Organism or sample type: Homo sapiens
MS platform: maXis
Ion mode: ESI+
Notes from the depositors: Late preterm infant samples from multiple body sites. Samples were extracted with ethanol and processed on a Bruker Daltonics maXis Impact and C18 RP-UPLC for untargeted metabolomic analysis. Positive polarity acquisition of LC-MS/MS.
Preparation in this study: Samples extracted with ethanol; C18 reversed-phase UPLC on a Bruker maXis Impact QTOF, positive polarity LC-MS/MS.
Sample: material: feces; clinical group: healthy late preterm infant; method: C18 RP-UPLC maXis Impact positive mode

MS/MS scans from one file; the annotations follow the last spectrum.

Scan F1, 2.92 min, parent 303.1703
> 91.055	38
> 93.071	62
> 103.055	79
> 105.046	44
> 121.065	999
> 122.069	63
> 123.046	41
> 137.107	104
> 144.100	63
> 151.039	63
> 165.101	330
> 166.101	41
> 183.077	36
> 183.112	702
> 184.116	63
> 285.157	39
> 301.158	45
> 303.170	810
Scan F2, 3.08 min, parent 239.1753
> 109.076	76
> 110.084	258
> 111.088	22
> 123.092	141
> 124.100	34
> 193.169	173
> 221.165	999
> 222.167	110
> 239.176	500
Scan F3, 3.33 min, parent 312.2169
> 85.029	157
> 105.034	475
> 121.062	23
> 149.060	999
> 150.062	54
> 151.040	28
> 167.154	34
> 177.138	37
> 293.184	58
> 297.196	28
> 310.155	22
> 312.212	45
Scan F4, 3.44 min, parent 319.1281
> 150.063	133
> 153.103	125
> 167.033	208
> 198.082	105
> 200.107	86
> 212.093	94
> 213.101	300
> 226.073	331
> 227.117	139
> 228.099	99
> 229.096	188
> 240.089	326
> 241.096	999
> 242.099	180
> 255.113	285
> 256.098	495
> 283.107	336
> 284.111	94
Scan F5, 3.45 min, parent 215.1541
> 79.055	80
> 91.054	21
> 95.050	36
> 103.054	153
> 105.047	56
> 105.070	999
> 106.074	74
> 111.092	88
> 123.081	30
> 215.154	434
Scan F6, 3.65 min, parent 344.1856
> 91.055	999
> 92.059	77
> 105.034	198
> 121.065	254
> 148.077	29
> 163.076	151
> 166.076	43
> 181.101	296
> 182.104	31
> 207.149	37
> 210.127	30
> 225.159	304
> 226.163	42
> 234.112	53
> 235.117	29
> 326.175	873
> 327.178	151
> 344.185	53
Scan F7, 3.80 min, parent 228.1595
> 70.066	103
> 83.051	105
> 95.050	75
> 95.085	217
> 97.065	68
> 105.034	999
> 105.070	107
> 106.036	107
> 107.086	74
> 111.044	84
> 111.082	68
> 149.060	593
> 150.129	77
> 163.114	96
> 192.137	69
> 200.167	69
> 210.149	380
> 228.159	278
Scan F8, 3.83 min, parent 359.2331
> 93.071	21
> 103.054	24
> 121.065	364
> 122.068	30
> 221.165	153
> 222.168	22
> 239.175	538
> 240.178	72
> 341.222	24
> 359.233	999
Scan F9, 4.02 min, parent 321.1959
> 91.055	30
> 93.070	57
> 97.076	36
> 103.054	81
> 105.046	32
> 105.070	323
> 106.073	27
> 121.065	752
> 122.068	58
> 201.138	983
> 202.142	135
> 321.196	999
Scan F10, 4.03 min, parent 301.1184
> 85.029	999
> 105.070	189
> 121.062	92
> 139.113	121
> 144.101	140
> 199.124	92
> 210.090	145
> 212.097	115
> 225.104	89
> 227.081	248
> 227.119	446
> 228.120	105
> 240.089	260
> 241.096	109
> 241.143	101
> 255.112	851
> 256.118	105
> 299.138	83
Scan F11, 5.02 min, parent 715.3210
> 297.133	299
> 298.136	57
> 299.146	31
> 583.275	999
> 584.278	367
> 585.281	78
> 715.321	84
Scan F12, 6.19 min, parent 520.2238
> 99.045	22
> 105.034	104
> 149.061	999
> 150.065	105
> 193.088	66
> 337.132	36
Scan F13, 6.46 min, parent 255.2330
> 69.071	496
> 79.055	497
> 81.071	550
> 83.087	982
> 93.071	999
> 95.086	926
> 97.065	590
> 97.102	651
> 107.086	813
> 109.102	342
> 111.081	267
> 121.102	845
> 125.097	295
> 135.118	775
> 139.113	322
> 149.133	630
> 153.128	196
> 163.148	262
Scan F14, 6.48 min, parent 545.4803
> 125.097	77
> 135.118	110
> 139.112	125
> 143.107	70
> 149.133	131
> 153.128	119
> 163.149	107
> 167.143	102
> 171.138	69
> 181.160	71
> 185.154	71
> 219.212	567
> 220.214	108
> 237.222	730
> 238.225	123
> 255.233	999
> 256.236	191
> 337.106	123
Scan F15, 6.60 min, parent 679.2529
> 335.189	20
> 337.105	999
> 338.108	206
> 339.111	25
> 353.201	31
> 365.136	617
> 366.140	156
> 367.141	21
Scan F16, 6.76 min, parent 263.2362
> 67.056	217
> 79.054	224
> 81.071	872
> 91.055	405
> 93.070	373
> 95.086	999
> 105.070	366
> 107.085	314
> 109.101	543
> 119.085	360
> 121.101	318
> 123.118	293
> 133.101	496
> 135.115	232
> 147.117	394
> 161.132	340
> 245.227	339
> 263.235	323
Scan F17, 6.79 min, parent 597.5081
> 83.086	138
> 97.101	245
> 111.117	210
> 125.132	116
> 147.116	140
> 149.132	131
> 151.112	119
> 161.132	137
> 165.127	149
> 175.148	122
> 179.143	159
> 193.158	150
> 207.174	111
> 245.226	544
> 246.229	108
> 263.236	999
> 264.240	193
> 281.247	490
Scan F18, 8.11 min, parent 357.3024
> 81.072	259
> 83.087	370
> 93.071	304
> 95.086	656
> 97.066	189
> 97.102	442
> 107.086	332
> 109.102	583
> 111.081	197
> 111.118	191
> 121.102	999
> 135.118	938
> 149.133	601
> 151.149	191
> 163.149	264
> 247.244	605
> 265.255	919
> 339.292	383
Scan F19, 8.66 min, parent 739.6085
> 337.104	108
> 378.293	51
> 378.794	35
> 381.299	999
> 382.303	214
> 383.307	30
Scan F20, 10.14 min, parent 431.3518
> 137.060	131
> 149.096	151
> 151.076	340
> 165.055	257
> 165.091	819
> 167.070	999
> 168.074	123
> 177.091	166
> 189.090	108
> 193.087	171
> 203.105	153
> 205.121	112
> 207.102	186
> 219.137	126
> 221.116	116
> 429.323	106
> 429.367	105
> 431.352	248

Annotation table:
F1 (303.1703): Composition C17H23N2O3+; not identified further. (p = 0.94).
Assigned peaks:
- 93.071 C7H9+
- 103.055 C8H7+
- 105.046 C6H5N2+
- 121.065 C8H9O+
- 137.107 C8H13N2+
- 151.039 C8H7O3+
- 165.101 C9H13N2O+
- 183.112 C9H15N2O2+
- 303.170 C17H23N2O3+ precursor
F2 (239.1753): Ion C13H23N2O2+, likely [M+H]+ of C13H22N2O2; structure open.
Assigned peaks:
- 109.076 C6H9N2+
- 123.092 C7H11N2+
- 193.169 C12H21N2+ loss of CH2O2
- 221.165 C13H21N2O+ loss of H2O
- 239.176 C13H23N2O2+ precursor
F3 (312.2169): Composition C17H30NO4+; not identified further.
Assigned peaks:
- 85.029 C4H5O2+
- 105.034 C7H5O+
- 149.060 C9H9O2+
F4 (319.1281): Ion C16H19N2O5+, likely [M+H]+ of C16H18N2O5; structure open. (p = 0.92).
Assigned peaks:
- 153.103 C8H13N2O+
- 200.107 C13H14NO+
- 212.093 C10H14NO4+
- 213.101 C10H15NO4+•
- 226.073 C13H10N2O2+•
- 227.117 C14H15N2O+ loss of C2H4O4
- 229.096 C13H13N2O2+ loss of C3H6O3
- 240.089 C14H12N2O2+•
- 241.096 C14H13N2O2+ loss of C2H6O3
- 255.113 C15H15N2O2+ loss of CH2O2 + H2O
- 256.098 C15H14NO3+ loss of CH5NO2
- 283.107 C16H15N2O3+ loss of 2 H2O
Candidates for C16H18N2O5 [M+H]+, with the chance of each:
- C=CC1=C(C)C(O)(C=C2NC(=O)C(CCC(=O)O)=C2C)NC1=O, p=0.09
- C=CC1=C(C)C(=O)NC1(O)C=C1NC(=O)C(CCC(=O)O)=C1C, p=0.08
- C=CC1=C(C)C(=O)NC1=CC1(O)NC(=O)C(CCC(=O)O)=C1C, p=0.05
- not listed, p=0.78
F5 (215.1541): Ion C14H19N2+, likely [M+H]+ of C14H18N2; structure open.
Assigned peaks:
- 79.055 C6H7+
- 103.054 C8H7+
- 105.070 C8H9+
- 111.092 C6H11N2+
- 215.154 C14H19N2+ precursor
F6 (344.1856): Composition C20H26NO4+; not identified further. Likely class: Benzene and substituted derivatives. (p = 1.00).
Assigned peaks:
- 91.055 C7H7+
- 105.034 C7H5O+
- 121.065 C8H9O+
- 163.076 C10H11O2+
- 181.101 C14H13+
- 234.112 C13H16NO3+
- 326.175 C20H24NO3+ loss of H2O
- 344.185 C20H26NO4+ precursor
F7 (228.1595): Composition C12H22NO3+; not identified further.
Assigned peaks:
- 95.050 C6H7O+
- 95.085 C7H11+
- 97.065 C6H9O+
- 105.034 C7H5O+
- 105.070 C8H9+
- 107.086 C8H11+
- 111.044 C6H7O2+
- 150.129 C10H16N+ loss of C2H6O3
- 210.149 C12H20NO2+ loss of H2O
- 228.159 C12H22NO3+ precursor
F8 (359.2331): Ion C21H31N2O3+, likely [M+H]+ of C21H30N2O3; structure open.
Assigned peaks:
- 103.054 C8H7+
- 121.065 C8H9O+
- 221.165 C13H21N2O+
- 239.175 C13H23N2O2+
- 341.222 C21H29N2O2+ loss of H2O
- 359.233 C21H31N2O3+ precursor
F9 (321.1959): Composition C21H25N2O+; not identified further.
Assigned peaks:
- 93.070 C7H9+
- 103.054 C8H7+
- 105.070 C8H9+
- 121.065 C8H9O+
- 201.138 C13H17N2+
- 321.196 C21H25N2O+ precursor
F10 (301.1184): Composition C16H17N2O4+; not identified further.
Assigned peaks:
- 85.029 C4H5O2+
- 105.070 C8H9+
- 199.124 C13H15N2+
- 210.090 C14H12NO+ loss of C2H5NO3
- 227.081 C13H11N2O2+ loss of C3H6O2
- 227.119 C14H15N2O+ loss of C2H2O3
- 240.089 C14H12N2O2+•
- 255.112 C15H15N2O2+ loss of CH2O2
F11 (715.3210): Precursor ion composition C33H52N2O13P+; no structure assigned.
Assigned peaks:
- 297.133 C15H21O6+
- 715.321 C33H52N2O13P+ precursor
F12 (520.2238): No confident match or formula.
F13 (255.2330): Composition C16H31O2+; not identified further. Likely class: Fatty Acyls.
Assigned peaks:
- 93.071 C7H9+
- 95.086 C7H11+
- 97.065 C6H9O+
- 97.102 C7H13+
- 107.086 C8H11+
- 109.102 C8H13+
- 111.081 C7H11O+
- 121.102 C9H13+
- 125.097 C8H13O+
- 135.118 C10H15+
- 139.113 C9H15O+
- 153.128 C10H17O+
F14 (545.4803): Composition C32H65O6+; not identified further. Likely class: Fatty Acyls.
Assigned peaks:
- 125.097 C8H13O+
- 135.118 C10H15+
- 139.112 C9H15O+
- 143.107 C8H15O2+
- 149.133 C11H17+
- 153.128 C10H17O+
- 163.149 C12H19+
- 167.143 C11H19O+
- 171.138 C10H19O2+
- 185.154 C11H21O2+
- 219.212 C16H27+
- 237.222 C16H29O+
- 255.233 C16H31O2+
F15 (679.2529): Formula only (level 4): ion C21H48N2O20P+; adduct uncertain.
F16 (263.2362): Composition C18H31O+; not identified further. Likely class: Fatty Acyls. Possibly an in-source product of F17.
Assigned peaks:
- 79.054 C6H7+
- 81.071 C6H9+
- 91.055 C7H7+
- 93.070 C7H9+
- 95.086 C7H11+
- 105.070 C8H9+
- 107.085 C8H11+
- 109.101 C8H13+
- 119.085 C9H11+
- 121.101 C9H13+
- 123.118 C9H15+
- 133.101 C10H13+
- 147.117 C11H15+
- 161.132 C12H17+
- 245.227 C18H29+ loss of H2O
- 263.235 C18H31O+ precursor
F17 (597.5081): Composition C36H69O6+; not identified further. Likely class: Fatty Acyls.
Assigned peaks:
- 83.086 C6H11+
- 97.101 C7H13+
- 111.117 C8H15+
- 125.132 C9H17+
- 147.116 C11H15+
- 149.132 C11H17+
- 151.112 C10H15O+
- 161.132 C12H17+
- 165.127 C11H17O+
- 175.148 C13H19+
- 179.143 C12H19O+
- 193.158 C13H21O+
- 207.174 C14H23O+
- 245.226 C18H29+
- 263.236 C18H31O+
- 281.247 C18H33O2+
F18 (357.3024): MG 18:1, C21H40O4, [M+H]+ (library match). (monoacylglycerol).
Assigned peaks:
- 93.071 C7H9+
- 95.086 C7H11+
- 97.102 C7H13+
- 107.086 C8H11+
- 109.102 C8H13+
- 111.081 C7H11O+
- 121.102 C9H13+
- 135.118 C10H15+
- 149.133 C11H17+
- 151.149 C11H19+
- 163.149 C12H19+
F19 (739.6085): Composition C42H84NaO8+; not identified further.
F20 (431.3518): Ion formula probably C28H47O3+.
Assigned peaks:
- 137.060 C8H9O2+
- 149.096 C10H13O+
- 151.076 C9H11O2+
- 165.055 C9H9O3+
- 165.091 C10H13O2+
- 167.070 C9H11O3+
- 177.091 C11H13O2+
- 193.087 C11H13O3+
- 207.102 C12H15O3+
- 431.352 C28H47O3+ precursor
